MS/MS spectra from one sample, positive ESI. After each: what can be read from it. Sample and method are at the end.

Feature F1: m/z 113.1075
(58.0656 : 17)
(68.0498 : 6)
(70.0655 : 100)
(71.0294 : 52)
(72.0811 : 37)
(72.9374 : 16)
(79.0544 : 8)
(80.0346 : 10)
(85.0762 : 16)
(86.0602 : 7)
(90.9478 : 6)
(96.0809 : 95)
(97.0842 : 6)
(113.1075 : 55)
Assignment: Ion formula C6H13N2+; adduct and structure open. Confidence 1.00. It comes off at 231 s.
Assigned peaks: 113.1075 C6H13N2+ precursor; 96.0809 C6H10N+ (loss of NH3); 85.0762 C4H9N2+ (loss of C2H4); 72.0811 C4H10N+ (loss of C2H3N); 70.0655 C4H8N+ (loss of C2H5N); 68.0498 C4H6N+ (loss of C2H7N); 58.0656 C3H8N+ (loss of C3H5N)

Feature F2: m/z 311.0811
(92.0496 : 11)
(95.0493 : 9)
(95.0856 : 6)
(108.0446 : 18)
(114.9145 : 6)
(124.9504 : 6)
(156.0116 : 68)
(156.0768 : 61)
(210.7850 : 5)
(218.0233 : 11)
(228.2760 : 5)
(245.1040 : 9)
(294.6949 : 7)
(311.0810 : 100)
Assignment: Level 2: Sulfadimethoxine | C12H14N4O4S | [M+H]+ | COc1cc(NS(=O)(=O)c2ccc(N)cc2)nc(OC)n1 Ambiguous: Sulfadoxine (COc1ncnc(NS(=O)(=O)c2ccc(N)cc2)c1OC) fits too. Class: Benzene and substituted derivatives. It comes off at 214 s.
Assigned peaks: 311.0810 C12H15N4O4S+ precursor; 245.1040 C12H13N4O2+ (loss of H2O2S); 218.0233 C6H8N3O4S+ (loss of C6H7N); 156.0768 C6H10N3O2+; 156.0116 C6H6NO2S+; 108.0446 C6H6NO+; 92.0496 C6H6N+

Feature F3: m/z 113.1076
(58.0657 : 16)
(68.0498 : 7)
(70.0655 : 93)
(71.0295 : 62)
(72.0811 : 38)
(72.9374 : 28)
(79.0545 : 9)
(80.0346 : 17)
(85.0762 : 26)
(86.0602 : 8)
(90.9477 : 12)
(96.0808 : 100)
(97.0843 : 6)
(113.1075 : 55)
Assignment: Ion formula C6H13N2+; adduct and structure open. Confidence 1.00. It comes off at 216 s.
Assigned peaks: 113.1075 C6H13N2+ precursor; 96.0808 C6H10N+ (loss of NH3); 85.0762 C4H9N2+ (loss of C2H4); 72.0811 C4H10N+ (loss of C2H3N); 70.0655 C4H8N+ (loss of C2H5N); 68.0498 C4H6N+ (loss of C2H7N); 58.0657 C3H8N+ (loss of C3H5N)

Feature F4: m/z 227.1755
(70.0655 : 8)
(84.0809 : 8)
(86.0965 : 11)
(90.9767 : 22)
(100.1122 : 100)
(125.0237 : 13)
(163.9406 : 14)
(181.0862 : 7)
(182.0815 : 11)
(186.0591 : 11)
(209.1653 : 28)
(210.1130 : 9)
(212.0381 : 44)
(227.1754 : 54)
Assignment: Ion formula C12H23N2O2+; adduct and structure open. Confidence 0.94. It comes off at 124 s.
Assigned peaks: 227.1754 C12H23N2O2+ precursor; 209.1653 C12H21N2O+ (loss of H2O); 100.1122 C6H14N+; 86.0965 C5H12N+; 84.0809 C5H10N+; 70.0655 C4H8N+

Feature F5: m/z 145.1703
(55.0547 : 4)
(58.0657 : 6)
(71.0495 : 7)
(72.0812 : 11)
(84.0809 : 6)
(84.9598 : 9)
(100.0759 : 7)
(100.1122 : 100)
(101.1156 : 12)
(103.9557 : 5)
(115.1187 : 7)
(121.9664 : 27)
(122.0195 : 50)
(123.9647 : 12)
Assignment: Ion C8H21N2+, likely [M+H]+ of C8H20N2; structure open. Class: Organonitrogen compounds. Confidence 0.93. It comes off at 139 s.
Assigned peaks: 100.1122 C6H14N+ (loss of C2H7N); 72.0812 C4H10N+ (loss of C4H11N); 58.0657 C3H8N+ (loss of C5H13N); 55.0547 C4H7+ (loss of C4H14N2)

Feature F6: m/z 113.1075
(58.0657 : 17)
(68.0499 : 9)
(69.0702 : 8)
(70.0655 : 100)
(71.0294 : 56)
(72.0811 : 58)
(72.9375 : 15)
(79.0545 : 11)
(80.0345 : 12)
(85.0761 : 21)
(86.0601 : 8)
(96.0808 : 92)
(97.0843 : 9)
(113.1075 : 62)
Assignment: Ion formula C6H13N2+; adduct and structure open. Confidence 1.00. It comes off at 256 s.
Assigned peaks: 113.1075 C6H13N2+ precursor; 96.0808 C6H10N+ (loss of NH3); 85.0761 C4H9N2+ (loss of C2H4); 72.0811 C4H10N+ (loss of C2H3N); 70.0655 C4H8N+ (loss of C2H5N); 69.0702 C5H9+ (loss of CH4N2); 68.0499 C4H6N+ (loss of C2H7N); 58.0657 C3H8N+ (loss of C3H5N)

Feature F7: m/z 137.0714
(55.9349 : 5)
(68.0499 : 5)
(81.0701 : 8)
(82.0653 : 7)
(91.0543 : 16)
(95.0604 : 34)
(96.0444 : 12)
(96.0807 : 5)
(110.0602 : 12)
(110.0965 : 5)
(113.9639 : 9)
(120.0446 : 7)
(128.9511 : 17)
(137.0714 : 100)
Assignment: Ion formula C7H9N2O+; adduct and structure open. Confidence 0.91. It comes off at 105 s.
Assigned peaks: 137.0714 C7H9N2O+ precursor; 120.0446 C7H6NO+ (loss of NH3); 110.0602 C6H8NO+ (loss of HCN); 96.0444 C5H6NO+ (loss of C2H3N); 95.0604 C5H7N2+ (loss of C2H2O); 82.0653 C5H8N+ (loss of C2HNO); 81.0701 C6H9+ (loss of CN2O); 68.0499 C4H6N+ (loss of C3H3NO)

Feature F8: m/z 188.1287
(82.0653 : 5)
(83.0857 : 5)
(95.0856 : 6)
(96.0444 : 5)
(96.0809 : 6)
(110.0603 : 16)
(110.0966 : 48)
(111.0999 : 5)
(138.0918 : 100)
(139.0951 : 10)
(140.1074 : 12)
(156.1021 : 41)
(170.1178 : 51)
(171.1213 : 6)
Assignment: Ion C9H18NO3+, likely [M+H]+ of C9H17NO3; structure open. Confidence 0.99. It comes off at 151 s.
Assigned peaks: 170.1178 C9H16NO2+ (loss of H2O); 156.1021 C8H14NO2+ (loss of CH4O); 140.1074 C8H14NO+ (loss of CH4O2); 138.0918 C8H12NO+ (loss of CH6O2); 110.0966 C7H12N+ (loss of C2H6O3); 110.0603 C6H8NO+ (loss of C3H10O2); 96.0809 C6H10N+ (loss of C3H8O3); 96.0444 C5H6NO+ (loss of C4H12O2); 95.0856 C7H11+ (loss of C2H7NO3); 83.0857 C6H11+; 82.0653 C5H8N+

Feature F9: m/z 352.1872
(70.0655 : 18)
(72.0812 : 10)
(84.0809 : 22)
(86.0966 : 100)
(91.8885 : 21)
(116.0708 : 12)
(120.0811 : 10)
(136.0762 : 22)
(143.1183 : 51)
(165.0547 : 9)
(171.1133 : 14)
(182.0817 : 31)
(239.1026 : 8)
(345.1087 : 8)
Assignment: Ion C17H26N3O5+, likely [M+H]+ of C17H25N3O5; structure open. Class: Polypeptides. Confidence 0.98. It comes off at 126 s.
Chance of each structure for C17H25N3O5 [M+H]+: Ile-Gly-Tyr, CCC(C)C(N)C(=O)NCC(=O)NC(Cc1ccc(O)cc1)C(=O)O 47%; Gly-Leu-Tyr, CC(C)CC(NC(=O)CN)C(=O)NC(Cc1ccc(O)cc1)C(=O)O 5%; Leu-Gly-Tyr, CC(C)CC(N)C(=O)NCC(=O)NC(Cc1ccc(O)cc1)C(=O)O 3%; other 45%
Assigned peaks: 239.1026 C11H15N2O4+; 182.0817 C9H12NO3+; 171.1133 C8H15N2O2+; 165.0547 C9H9O3+; 143.1183 C7H15N2O+; 136.0762 C8H10NO+; 120.0811 C8H10N+; 116.0708 C5H10NO2+; 86.0966 C5H12N+; 84.0809 C5H10N+; 72.0812 C4H10N+; 70.0655 C4H8N+

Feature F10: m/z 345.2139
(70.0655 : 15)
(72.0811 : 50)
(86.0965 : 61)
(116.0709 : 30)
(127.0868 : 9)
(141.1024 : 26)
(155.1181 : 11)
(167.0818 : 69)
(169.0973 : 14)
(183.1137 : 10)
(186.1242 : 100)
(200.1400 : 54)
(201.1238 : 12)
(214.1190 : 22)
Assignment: Ion C15H29N4O5+, likely [M+H]+ of C15H28N4O5; structure open. Confidence 0.96. It comes off at 115 s.
Assigned peaks: 214.1190 C9H16N3O3+; 201.1238 C9H17N2O3+; 200.1400 C9H18N3O2+; 186.1242 C8H16N3O2+; 183.1137 C9H15N2O2+; 169.0973 C8H13N2O2+; 167.0818 C8H11N2O2+; 155.1181 C8H15N2O+; 141.1024 C7H13N2O+; 127.0868 C6H11N2O+; 116.0709 C5H10NO2+; 86.0965 C5H12N+; 72.0811 C4H10N+; 70.0655 C4H8N+

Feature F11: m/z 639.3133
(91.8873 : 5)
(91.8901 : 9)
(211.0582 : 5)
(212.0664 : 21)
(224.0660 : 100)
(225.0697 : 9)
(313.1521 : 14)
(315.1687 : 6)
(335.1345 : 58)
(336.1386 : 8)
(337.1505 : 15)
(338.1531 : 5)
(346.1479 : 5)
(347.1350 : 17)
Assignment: Unknown. It comes off at 265 s.

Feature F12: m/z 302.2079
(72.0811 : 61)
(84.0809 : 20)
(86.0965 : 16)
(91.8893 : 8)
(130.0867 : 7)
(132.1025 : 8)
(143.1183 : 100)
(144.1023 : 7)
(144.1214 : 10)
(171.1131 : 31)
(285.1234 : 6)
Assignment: Ion C14H28N3O4+, likely [M+H]+ of C14H27N3O4; structure open. Confidence 0.97. It comes off at 125 s.
Chance of each structure for C14H27N3O4 [M+H]+: Ala-Val-Ile, CCC(C)C(NC(=O)C(NC(=O)C(C)N)C(C)C)C(=O)O 17%; Ala-Val-Leu, CC(C)CC(NC(=O)C(NC(=O)C(C)N)C(C)C)C(=O)O 12%; other 71%
Assigned peaks: 171.1131 C8H15N2O2+; 144.1023 C7H14NO2+; 143.1183 C7H15N2O+; 132.1025 C6H14NO2+; 130.0867 C6H12NO2+; 86.0965 C5H12N+; 84.0809 C5H10N+; 72.0811 C4H10N+

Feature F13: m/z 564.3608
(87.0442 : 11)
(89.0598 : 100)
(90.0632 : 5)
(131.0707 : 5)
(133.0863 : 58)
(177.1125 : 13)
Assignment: Neutral formula C24H50O13 ([M+NH4]+); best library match dodecaethylene glycol, SMILES OCCOCCOCCOCCOCCOCCOCCOCCOCCOCCOCCOCCO. Isomers are not excluded. Class: Organic oxygen compounds > Organooxygen compounds. It comes off at 174 s.
Assigned peaks: 177.1125 C8H17O4+; 133.0863 C6H13O3+; 131.0707 C6H11O3+; 89.0598 C4H9O2+; 87.0442 C4H7O2+

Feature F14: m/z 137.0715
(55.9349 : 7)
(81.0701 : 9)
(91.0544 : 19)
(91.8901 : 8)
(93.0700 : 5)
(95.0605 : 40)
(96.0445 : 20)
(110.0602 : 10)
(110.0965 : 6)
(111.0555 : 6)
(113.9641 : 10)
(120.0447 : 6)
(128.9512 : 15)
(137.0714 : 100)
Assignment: Ion formula C7H9N2O+; adduct and structure open. Confidence 0.91. It comes off at 127 s.
Assigned peaks: 137.0714 C7H9N2O+ precursor; 120.0447 C7H6NO+ (loss of NH3); 111.0555 C5H7N2O+ (loss of C2H2); 110.0602 C6H8NO+ (loss of HCN); 96.0445 C5H6NO+ (loss of C2H3N); 95.0605 C5H7N2+ (loss of C2H2O); 81.0701 C6H9+ (loss of CN2O)

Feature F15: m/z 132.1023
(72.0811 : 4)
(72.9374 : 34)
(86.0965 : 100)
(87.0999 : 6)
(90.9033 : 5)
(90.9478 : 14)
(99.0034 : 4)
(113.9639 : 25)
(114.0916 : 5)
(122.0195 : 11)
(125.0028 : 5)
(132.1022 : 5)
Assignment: Ion C6H14NO2+, likely [M+H]+ of C6H13NO2; structure open. Class: Carboxylic acids and derivatives. Confidence 0.98. It comes off at 111 s.
Chance of each structure for C6H13NO2 [M+H]+: Leucine, CC(C)CC(N)C(=O)O 29%; Isoleucine, CCC(C)C(N)C(=O)O 12%; Norleucine, CCCCC(N)C(=O)O 5%; other 54%
Assigned peaks: 132.1022 C6H14NO2+ precursor; 114.0916 C6H12NO+ (loss of H2O); 86.0965 C5H12N+ (loss of CH2O2); 72.0811 C4H10N+ (loss of C2H4O2)

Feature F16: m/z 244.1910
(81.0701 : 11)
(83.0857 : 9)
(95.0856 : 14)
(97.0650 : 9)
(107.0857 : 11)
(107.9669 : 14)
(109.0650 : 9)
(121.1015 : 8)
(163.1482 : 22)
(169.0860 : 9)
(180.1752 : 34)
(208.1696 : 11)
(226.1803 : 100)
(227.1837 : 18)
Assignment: Ion C13H26NO3+, likely [M+H]+ of C13H25NO3; structure open. Class: Fatty Acyls. Confidence 0.94. It comes off at 250 s.
Chance of each structure for C13H25NO3 [M+H]+: 13-amino-13-oxotridecanoic acid, NC(=O)CCCCCCCCCCCC(=O)O (in silico) 21%; other 79%
Assigned peaks: 226.1803 C13H24NO2+ (loss of H2O); 208.1696 C13H22NO+ (loss of 2 H2O); 180.1752 C12H22N+ (loss of CH2O2 + H2O); 163.1482 C12H19+ (loss of CH7NO3); 121.1015 C9H13+; 109.0650 C7H9O+; 107.0857 C8H11+; 97.0650 C6H9O+; 95.0856 C7H11+; 83.0857 C6H11+; 81.0701 C6H9+

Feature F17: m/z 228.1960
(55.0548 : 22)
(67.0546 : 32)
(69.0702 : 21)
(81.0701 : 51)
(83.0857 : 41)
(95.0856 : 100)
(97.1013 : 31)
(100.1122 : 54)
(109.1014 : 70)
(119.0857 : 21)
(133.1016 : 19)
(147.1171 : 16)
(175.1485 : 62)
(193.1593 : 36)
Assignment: Ion formula C13H26NO2+; adduct and structure open. Confidence 1.00. It comes off at 242 s.
Assigned peaks: 193.1593 C13H21O+ (loss of H2O + NH3); 175.1485 C13H19+ (loss of 2 H2O + NH3); 147.1171 C11H15+ (loss of C2H11NO2); 133.1016 C10H13+ (loss of C3H13NO2); 119.0857 C9H11+; 109.1014 C8H13+; 100.1122 C6H14N+; 97.1013 C7H13+; 95.0856 C7H11+; 83.0857 C6H11+; 81.0701 C6H9+; 69.0702 C5H9+; 67.0546 C5H7+; 55.0548 C4H7+

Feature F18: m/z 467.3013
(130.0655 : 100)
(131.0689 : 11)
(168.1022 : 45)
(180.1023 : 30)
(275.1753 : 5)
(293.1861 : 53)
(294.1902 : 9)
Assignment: Unassigned. It comes off at 254 s.

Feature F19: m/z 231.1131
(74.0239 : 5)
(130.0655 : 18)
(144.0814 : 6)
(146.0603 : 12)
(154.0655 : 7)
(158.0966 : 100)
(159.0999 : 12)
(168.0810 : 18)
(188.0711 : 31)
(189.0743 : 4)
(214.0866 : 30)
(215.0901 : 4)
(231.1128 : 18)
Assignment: C13H14N2O2, seen as [M+H]+. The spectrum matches Tetrahydroharman-3-carboxylic acid, OC(=O)C1Cc2c([nH]c3ccccc23)C(C)N1 (MSI level 2). Isomers are not excluded. Class: Harmala alkaloids. It comes off at 136 s.
Assigned peaks: 231.1128 C13H15N2O2+ precursor; 214.0866 C13H12NO2+ (loss of NH3); 188.0711 C11H10NO2+ (loss of C2H5N); 168.0810 C12H10N+ (loss of CH5NO2); 158.0966 C11H12N+ (loss of C2H3NO2); 154.0655 C11H8N+ (loss of C2H7NO2); 146.0603 C9H8NO+ (loss of C4H7NO); 144.0814 C10H10N+ (loss of C3H5NO2); 130.0655 C9H8N+ indolylmethyl (quinolinium); 74.0239 C2H4NO2+

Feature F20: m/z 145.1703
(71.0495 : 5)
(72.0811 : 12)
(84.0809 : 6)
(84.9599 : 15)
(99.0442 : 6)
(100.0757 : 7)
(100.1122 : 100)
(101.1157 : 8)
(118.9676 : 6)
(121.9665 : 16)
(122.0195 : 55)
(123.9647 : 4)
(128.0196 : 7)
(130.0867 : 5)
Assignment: Ion C8H21N2+, likely [M+H]+ of C8H20N2; structure open. Class: Organonitrogen compounds. Confidence 0.93. It comes off at 113 s.
Assigned peaks: 100.1122 C6H14N+ (loss of C2H7N); 72.0811 C4H10N+ (loss of C4H11N)

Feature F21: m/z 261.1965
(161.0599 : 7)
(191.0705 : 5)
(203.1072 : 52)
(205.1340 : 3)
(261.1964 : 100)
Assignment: Unknown. It comes off at 197 s.

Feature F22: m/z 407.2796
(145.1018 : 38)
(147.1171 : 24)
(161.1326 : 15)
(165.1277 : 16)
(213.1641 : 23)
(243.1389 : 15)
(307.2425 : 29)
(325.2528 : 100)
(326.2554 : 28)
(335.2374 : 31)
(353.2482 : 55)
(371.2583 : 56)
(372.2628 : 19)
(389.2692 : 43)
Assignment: Level 3: C24H38O5 | [M+H]+ | 3-alpha-7-beta-12-keto or isomer | CC(CCC(=O)O)C1CCC2C3C(O)CC4CC(O)CCC4(C)C3CC(=O)C12C. Class: Lipids and lipid-like molecules / Steroids and steroid derivatives. It comes off at 238 s.
Assigned peaks: 389.2692 C24H37O4+ (loss of H2O); 371.2583 C24H35O3+ (loss of 2 H2O); 353.2482 C24H33O2+ (loss of 3 H2O); 335.2374 C24H31O+ (loss of H8O4); 325.2528 C23H33O+ (loss of CH6O4); 307.2425 C23H31+; 213.1641 C16H21+; 161.1326 C12H17+; 147.1171 C11H15+; 145.1018 C11H13+

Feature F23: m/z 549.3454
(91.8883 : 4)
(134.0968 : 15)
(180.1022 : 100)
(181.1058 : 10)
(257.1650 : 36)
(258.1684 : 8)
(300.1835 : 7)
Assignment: Unassigned. It comes off at 257 s.

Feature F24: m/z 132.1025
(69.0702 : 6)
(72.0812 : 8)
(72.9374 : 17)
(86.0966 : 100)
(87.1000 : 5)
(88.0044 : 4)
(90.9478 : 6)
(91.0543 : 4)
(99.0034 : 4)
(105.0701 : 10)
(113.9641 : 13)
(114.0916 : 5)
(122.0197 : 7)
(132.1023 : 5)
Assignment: Ion formula C6H14NO2+; adduct and structure open. Class: Carboxylic acids and derivatives. May be an in-source fragment. Confidence 1.00. It comes off at 145 s.
Assigned peaks: 132.1023 C6H14NO2+ precursor; 114.0916 C6H12NO+ (loss of H2O); 86.0966 C5H12N+ (loss of CH2O2); 72.0812 C4H10N+ (loss of C2H4O2); 69.0702 C5H9+ (loss of CH5NO2)

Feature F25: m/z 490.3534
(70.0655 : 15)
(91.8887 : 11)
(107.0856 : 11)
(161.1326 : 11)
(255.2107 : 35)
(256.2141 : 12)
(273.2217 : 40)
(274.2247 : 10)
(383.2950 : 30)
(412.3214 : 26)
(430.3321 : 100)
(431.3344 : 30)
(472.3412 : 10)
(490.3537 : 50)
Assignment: Ion formula C29H48NO5+; adduct and structure open. Class: Steroids and steroid derivatives. Confidence 1.00. It comes off at 240 s.
Assigned peaks: 490.3537 C29H48NO5+ precursor; 430.3321 C27H44NO3+ (loss of C2H4O2); 412.3214 C27H42NO2+ (loss of C2H6O3); 383.2950 C26H39O2+; 273.2217 C19H29O+; 255.2107 C19H27+; 161.1326 C12H17+; 107.0856 C8H11+; 70.0655 C4H8N+

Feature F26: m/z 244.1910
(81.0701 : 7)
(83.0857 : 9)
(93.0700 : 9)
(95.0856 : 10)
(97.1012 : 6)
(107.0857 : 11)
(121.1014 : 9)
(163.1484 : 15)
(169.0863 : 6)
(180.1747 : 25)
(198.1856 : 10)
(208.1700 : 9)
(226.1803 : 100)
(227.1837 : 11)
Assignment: Ion C13H26NO3+, likely [M+H]+ of C13H25NO3; structure open. Class: Fatty Acyls. Confidence 0.96. It comes off at 238 s.
Chance of each structure for C13H25NO3 [M+H]+: 13-amino-13-oxotridecanoic acid, NC(=O)CCCCCCCCCCCC(=O)O (in silico) 21%; other 79%
Assigned peaks: 226.1803 C13H24NO2+ (loss of H2O); 208.1700 C13H22NO+ (loss of 2 H2O); 198.1856 C12H24NO+ (loss of CH2O2); 180.1747 C12H22N+ (loss of CH2O2 + H2O); 163.1484 C12H19+ (loss of CH7NO3); 121.1014 C9H13+; 107.0857 C8H11+; 97.1012 C7H13+; 95.0856 C7H11+; 93.0700 C7H9+; 83.0857 C6H11+; 81.0701 C6H9+

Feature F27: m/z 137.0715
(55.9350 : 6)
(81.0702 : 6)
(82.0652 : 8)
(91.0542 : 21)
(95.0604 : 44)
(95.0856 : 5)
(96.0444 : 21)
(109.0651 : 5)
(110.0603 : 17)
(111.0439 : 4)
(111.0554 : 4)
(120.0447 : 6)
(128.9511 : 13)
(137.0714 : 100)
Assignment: Ion formula C7H9N2O+; adduct and structure open. Confidence 0.91. It comes off at 116 s.
Assigned peaks: 137.0714 C7H9N2O+ precursor; 120.0447 C7H6NO+ (loss of NH3); 111.0554 C5H7N2O+ (loss of C2H2); 110.0603 C6H8NO+ (loss of HCN); 96.0444 C5H6NO+ (loss of C2H3N); 95.0604 C5H7N2+ (loss of C2H2O); 82.0652 C5H8N+ (loss of C2HNO); 81.0702 C6H9+ (loss of CN2O)

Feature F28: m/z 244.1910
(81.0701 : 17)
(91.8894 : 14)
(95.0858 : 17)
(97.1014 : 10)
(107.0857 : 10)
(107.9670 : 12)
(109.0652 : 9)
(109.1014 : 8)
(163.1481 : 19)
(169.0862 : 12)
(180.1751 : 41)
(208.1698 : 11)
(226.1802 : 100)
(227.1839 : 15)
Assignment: Ion C13H26NO3+, likely [M+H]+ of C13H25NO3; structure open. Class: Fatty Acyls. Confidence 0.93. It comes off at 260 s.
Chance of each structure for C13H25NO3 [M+H]+: 13-amino-13-oxotridecanoic acid, NC(=O)CCCCCCCCCCCC(=O)O (in silico) 21%; other 79%
Assigned peaks: 226.1802 C13H24NO2+ (loss of H2O); 208.1698 C13H22NO+ (loss of 2 H2O); 180.1751 C12H22N+ (loss of CH2O2 + H2O); 163.1481 C12H19+ (loss of CH7NO3); 109.1014 C8H13+; 109.0652 C7H9O+; 107.0857 C8H11+; 97.1014 C7H13+; 95.0858 C7H11+; 81.0701 C6H9+

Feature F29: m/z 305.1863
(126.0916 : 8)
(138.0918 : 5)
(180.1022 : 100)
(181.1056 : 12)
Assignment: Level 4: C17H24N2O3 | [M+H]+. It comes off at 202 s.
Assigned peaks: 180.1022 C10H14NO2+; 138.0918 C8H12NO+; 126.0916 C7H12NO+

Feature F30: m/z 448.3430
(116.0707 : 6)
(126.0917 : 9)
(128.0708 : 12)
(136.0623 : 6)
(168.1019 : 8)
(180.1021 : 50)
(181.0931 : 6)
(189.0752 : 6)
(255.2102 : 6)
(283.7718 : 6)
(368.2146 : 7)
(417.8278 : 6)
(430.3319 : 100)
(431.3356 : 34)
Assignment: Ion formula C27H46NO4+; adduct and structure open. Class: Steroids and steroid derivatives. Confidence 0.98. It comes off at 212 s.
Assigned peaks: 430.3319 C27H44NO3+ (loss of H2O); 180.1021 C10H14NO2+; 168.1019 C9H14NO2+; 128.0708 C6H10NO2+; 126.0917 C7H12NO+; 116.0707 C5H10NO2+

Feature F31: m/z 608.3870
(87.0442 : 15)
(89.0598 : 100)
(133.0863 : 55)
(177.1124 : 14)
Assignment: Tentative: HO-PEG13-OH (C26H54O14, [M+NH4]+), OCCOCCOCCOCCOCCOCCOCCOCCOCCOCCOCCOCCOCCO, or a close isomer. It comes off at 177 s.
Assigned peaks: 177.1124 C8H17O4+; 133.0863 C6H13O3+; 89.0598 C4H9O2+; 87.0442 C4H7O2+

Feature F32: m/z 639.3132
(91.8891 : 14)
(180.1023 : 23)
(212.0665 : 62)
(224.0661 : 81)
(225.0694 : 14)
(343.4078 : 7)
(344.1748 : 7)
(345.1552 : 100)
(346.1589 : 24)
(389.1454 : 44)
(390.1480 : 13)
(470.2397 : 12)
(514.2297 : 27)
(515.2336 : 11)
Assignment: No annotation. It comes off at 203 s.

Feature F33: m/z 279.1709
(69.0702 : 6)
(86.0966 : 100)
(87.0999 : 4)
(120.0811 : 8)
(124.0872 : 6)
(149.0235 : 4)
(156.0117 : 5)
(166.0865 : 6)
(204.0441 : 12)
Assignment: Ion C15H23N2O3+, likely [M+H]+ of C15H22N2O3; structure open. Class: Carboxylic acids and derivatives. Confidence 0.97. It comes off at 148 s.
Chance of each structure for C15H22N2O3 [M+H]+: H-Ile-Phe, CCC(C)C(N)C(=O)NC(Cc1ccccc1)C(=O)O 16%; H-Leu-Phe-OH, CC(C)CC(N)C(=O)NC(Cc1ccccc1)C(=O)O 12%; other 72%
Assigned peaks: 166.0865 C9H12NO2+; 149.0235 C8H5O3+; 120.0811 C8H10N+; 86.0966 C5H12N+; 69.0702 C5H9+

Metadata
Source: Homo sapiens
Mass spectrometer: Q Exactive
Preparation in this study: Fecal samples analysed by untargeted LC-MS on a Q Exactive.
Clinical group: inflammatory bowel disease
Material: feces
Dataset: IBD Stool Samples Metabolomics
Keywords: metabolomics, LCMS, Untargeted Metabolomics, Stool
